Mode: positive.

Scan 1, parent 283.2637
• 83.0854 / 2466 C6H11+
• 85.1007 / 3977 C6H13+
• 93.0706 / 2542 C7H9+
• 97.1015 / 4438 C7H13+
• 111.1161 / 2871 C8H15+
• 121.1036 / 2391
• 149.1299 / 3228
• 153.1244 / 3542
• 163.1467 / 3618
• 167.1427 / 2676 C11H19O+
• 195.1744 / 2676 C13H23O+ loss of C5H12O
• 247.2390 / 6860
• 248.2447 / 2900
• 265.2526 / 10000 C18H33O+ loss of H2O
Call: The ion is C18H35O2+. Estimated probability 1.00. Observed at 460 s.

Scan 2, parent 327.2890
• 81.0697 / 1505 C6H9+
• 83.0866 / 760
• 93.0687 / 777 C7H9+
• 97.1009 / 1537 C7H13+
• 109.1038 / 825
• 141.1278 / 3154 C9H17O+
• 147.1135 / 1052
• 161.1284 / 890
• 169.1207 / 809 C10H17O2+
• 253.2553 / 1407
• 281.2426 / 2233
• 299.2561 / 10000 C18H35O3+ loss of C2H4
• 300.2613 / 2395
• 325.1951 / 793
Call: Likely formula C20H38O3 ([M+H]+, ion C20H39O3+). Estimated probability 0.93. Observed at 462 s.
Ranked candidates for C20H38O3 [M+H]+: ethyl 10-oxooctadecanoate, CCCCCCCCC(=O)CCCCCCCCC(=O)OCC 0.25 | not listed 0.75

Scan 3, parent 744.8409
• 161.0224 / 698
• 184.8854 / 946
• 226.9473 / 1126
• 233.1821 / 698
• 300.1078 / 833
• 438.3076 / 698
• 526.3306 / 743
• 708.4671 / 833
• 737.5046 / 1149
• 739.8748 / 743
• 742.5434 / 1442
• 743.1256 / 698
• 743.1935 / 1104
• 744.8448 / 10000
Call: Unknown. Observed at 483 s.

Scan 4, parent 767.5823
• 215.1784 / 564 C16H23+
• 221.1538 / 446 C14H21O2+
• 247.1702 / 359
• 337.1064 / 340
• 339.2670 / 690 C24H35O+
• 357.2788 / 10000 C24H37O2+
• 358.2805 / 2015
• 375.2889 / 809 C24H39O3+
• 713.5505 / 631 C48H73O4+ loss of 3 H2O
• 731.5648 / 762
• 732.5635 / 514
• 749.5749 / 843
• 750.5820 / 737
• 767.5814 / 1768 C48H79O7+ (precursor)
Call: CC(CCC(=O)O)C1CCC2C3C(O)CC4CC(OC(=O)CCC(C)C5CCC6C7CCC8CC(O)CCC8(C)C7CC(O)C56C)CCC4(C)C3CCC12C or a close isomer (C48H78O7, [M+H]+). Estimated probability 0.94. Observed at 486 s.
Ranked candidates for C48H78O7 [M+H]+: CC(CCC(=O)OC1CCC2(C)C(CCC3C2CC(O)C2(C)C(C(C)CCC(=O)O)CCC32)C1)C1CCC2C3CCC4CC(O)CCC4(C)C3CC(O)C12C 0.07 | CC(CCC(=O)OC1CCC2(C)C(C1)CC(O)C1C2CCC2(C)C(C(C)CCC(=O)O)CCC12)C1CCC2C3C(O)CC4CC(O)CCC4(C)C3CCC12C 0.07 | CC(CCC(=O)O)C1CCC2C3C(O)CC4CC(OC(=O)CCC(C)C5CCC6C7CCC8CC(O)CCC8(C)C7CC(O)C56C)CCC4(C)C3CCC12C 0.03 | not listed 0.83

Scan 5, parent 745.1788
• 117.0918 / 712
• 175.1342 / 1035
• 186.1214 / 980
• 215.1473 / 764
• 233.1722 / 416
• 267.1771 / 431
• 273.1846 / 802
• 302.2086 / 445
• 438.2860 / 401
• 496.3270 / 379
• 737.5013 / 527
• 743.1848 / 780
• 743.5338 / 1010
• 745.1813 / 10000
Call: No annotation. Observed at 503 s.

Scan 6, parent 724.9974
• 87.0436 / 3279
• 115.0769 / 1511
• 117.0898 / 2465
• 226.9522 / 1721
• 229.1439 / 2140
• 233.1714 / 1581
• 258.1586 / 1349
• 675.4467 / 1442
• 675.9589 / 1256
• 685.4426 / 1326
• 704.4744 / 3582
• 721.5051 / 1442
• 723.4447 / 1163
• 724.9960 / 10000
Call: No confident match or formula. Observed at 514 s.

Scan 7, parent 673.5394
• 227.1367 / 1387
• 283.2634 / 1510 C18H35O2+
• 309.2567 / 3574 C23H33+
• 310.2559 / 849
• 337.2532 / 2412 C24H33O+
• 338.2578 / 844
• 355.2614 / 10000 C24H35O2+
• 356.2676 / 2712
• 357.2780 / 1085 C24H37O2+
• 373.2740 / 5259 C24H37O3+
• 374.2768 / 1973
• 637.5211 / 1166 C42H69O4+ loss of 2 H2O
• 655.5266 / 989 C42H71O5+ loss of H2O
• 671.4829 / 983
Call: Likely formula C42H72O6 ([M+H]+, ion C42H73O6+). Estimated probability 0.95. Observed at 518 s.

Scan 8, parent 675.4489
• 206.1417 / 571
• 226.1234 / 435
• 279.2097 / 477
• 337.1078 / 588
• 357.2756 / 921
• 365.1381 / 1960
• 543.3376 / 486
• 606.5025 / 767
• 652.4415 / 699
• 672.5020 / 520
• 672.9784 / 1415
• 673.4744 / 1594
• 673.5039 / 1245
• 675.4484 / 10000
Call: Unknown. Observed at 527 s.

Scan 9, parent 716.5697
• 164.0117 / 511
• 252.2676 / 2318 C17H34N+
• 264.2673 / 10000 C18H34N+
• 265.2715 / 1302
• 282.2786 / 1111 C18H36NO+
• 337.1020 / 648
• 518.4921 / 2102 C34H64NO2+
• 536.5013 / 2239 C34H66NO3+
• 537.5046 / 1390
• 698.5538 / 5498
• 699.5505 / 2759
• 700.5728 / 504
• 713.4691 / 568
• 713.5487 / 640
Call: Tentative: HexCer 34:1;O3 (C40H77NO9, [M+H]+). Sum composition; the individual chains are not resolved. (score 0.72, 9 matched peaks). Observed at 529 s.

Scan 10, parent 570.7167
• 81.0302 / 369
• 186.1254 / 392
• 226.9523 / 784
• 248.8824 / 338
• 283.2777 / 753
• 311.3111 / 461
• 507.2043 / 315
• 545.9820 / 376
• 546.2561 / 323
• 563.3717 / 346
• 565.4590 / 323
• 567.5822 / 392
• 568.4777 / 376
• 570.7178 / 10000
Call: No confident match or formula. Observed at 536 s.

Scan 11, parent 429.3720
• 90.9766 / 459
• 151.0757 / 262 C9H11O2+
• 163.1130 / 691
• 165.0904 / 3513 C10H13O2+
• 166.0932 / 449
• 175.1131 / 249
• 177.0885 / 584
• 179.1092 / 269
• 191.1069 / 427 C12H15O2+
• 205.1217 / 721 C13H17O2+
• 219.1361 / 312 C14H19O2+
• 226.9532 / 1295
• 427.3075 / 1010
• 429.3722 / 10000 C29H49O2+ (precursor)
Call: The ion is C29H49O2+. Estimated probability 0.99. Observed at 544 s.

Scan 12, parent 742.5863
• 99.0820 / 1198
• 164.9206 / 1338
• 250.2576 / 1213
• 262.2516 / 10000 C18H32N+
• 263.2521 / 855
• 280.2626 / 1975 C18H34NO+
• 544.5071 / 1166 C36H66NO2+
• 545.5167 / 1353 C36H67NO2+•
• 562.5220 / 2598
• 563.5289 / 1027
• 724.5704 / 4651 C42H78NO8+ loss of H2O
• 725.5764 / 2800 C42H79NO8+•
• 739.5593 / 964
• 740.5779 / 902
Call: Likely formula C42H79NO9 ([M+H]+, ion C42H80NO9+). Likely class: Sphingolipids. Estimated probability 0.94. Observed at 546 s.

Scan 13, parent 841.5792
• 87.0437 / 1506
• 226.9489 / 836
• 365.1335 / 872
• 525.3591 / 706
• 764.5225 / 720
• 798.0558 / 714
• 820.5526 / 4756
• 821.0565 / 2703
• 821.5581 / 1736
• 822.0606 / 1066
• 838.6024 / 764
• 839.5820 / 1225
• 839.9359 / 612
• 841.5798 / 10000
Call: No annotation. Observed at 550 s.

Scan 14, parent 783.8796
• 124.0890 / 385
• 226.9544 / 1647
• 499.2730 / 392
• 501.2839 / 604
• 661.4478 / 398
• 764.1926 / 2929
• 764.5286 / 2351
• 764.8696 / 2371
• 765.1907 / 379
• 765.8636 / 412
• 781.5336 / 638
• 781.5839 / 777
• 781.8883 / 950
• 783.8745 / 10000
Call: Unassigned. Observed at 571 s.

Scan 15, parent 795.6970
• 226.9489 / 2341
• 409.3421 / 7129 C27H46NaO+
• 410.3475 / 1993
• 411.3465 / 448
• 427.3541 / 10000
• 428.3570 / 2131
• 429.3593 / 403
• 592.5266 / 403
• 748.4981 / 466
• 792.0283 / 933
• 792.5897 / 2788
• 793.4903 / 1564
• 793.5939 / 2140
• 795.6976 / 1372 C54H92NaO2+ (precursor)
Call: The ion is C54H92NaO2+. Estimated probability 0.96. Observed at 576 s.

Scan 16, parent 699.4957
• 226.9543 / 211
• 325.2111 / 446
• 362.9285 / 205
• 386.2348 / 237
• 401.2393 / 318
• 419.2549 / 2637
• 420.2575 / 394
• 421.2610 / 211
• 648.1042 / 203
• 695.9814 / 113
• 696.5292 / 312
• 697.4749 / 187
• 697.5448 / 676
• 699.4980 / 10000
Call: Not annotated. Observed at 582 s.

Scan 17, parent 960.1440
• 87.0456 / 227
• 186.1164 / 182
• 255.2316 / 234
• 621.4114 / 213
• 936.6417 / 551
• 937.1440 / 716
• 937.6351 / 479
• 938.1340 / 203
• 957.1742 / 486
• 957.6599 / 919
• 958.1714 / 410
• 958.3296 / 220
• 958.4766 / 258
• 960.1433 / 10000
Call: No annotation. Observed at 587 s.

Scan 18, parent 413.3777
• 83.0894 / 125
• 97.0650 / 873 C6H9O+
• 109.0637 / 1227 C7H9O+
• 111.1155 / 146 C8H15+
• 119.0838 / 216
• 123.0789 / 336
• 123.1121 / 180
• 163.1437 / 125
• 203.1793 / 123 C15H23+
• 255.2047 / 182
• 358.3207 / 123
• 395.3590 / 310
• 411.3711 / 180
• 413.3777 / 10000 C29H49O+ (precursor)
Call: The ion is C29H49O+. Estimated probability 0.97. Observed at 591 s.
Ranked candidates for C29H48O [M+H]+: CCC1CC2=CC(=O)CCC2(C)C2CCC3(C)C(C(C)CCCC(C)C)CCC3C12 0.06 | CC(C)CCCC(C)C1CCC2C3C(CCC12C)C1(C)CCC(=O)C=C1CC3(C)C 0.06 | not listed 0.88

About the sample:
Sample origin: Homo sapiens
Acquired on: maXis
Study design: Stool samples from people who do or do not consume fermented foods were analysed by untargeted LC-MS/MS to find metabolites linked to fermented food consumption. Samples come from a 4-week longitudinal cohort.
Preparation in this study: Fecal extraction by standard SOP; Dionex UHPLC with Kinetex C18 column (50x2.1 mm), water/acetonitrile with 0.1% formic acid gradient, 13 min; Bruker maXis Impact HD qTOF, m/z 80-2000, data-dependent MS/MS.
Sample metadata: material: feces
Dataset: Danone fermentation study
